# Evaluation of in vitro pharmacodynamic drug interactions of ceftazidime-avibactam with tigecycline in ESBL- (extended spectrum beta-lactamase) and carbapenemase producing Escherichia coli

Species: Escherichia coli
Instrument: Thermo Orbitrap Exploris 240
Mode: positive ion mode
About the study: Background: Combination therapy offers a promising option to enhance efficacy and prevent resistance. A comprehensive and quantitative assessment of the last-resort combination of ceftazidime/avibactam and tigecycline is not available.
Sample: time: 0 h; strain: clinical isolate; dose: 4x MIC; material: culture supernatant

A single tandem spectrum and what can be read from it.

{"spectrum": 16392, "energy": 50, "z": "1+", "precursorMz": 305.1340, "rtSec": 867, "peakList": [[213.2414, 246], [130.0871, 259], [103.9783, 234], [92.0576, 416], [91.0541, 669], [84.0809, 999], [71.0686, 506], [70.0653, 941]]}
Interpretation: Composition C12H21N2O7+; not identified further. This ion alone may not settle the call. Confidence 0.95.
Peaks:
70.0653 C4H8N+
84.0809 C5H10N+
91.0541 C7H7+
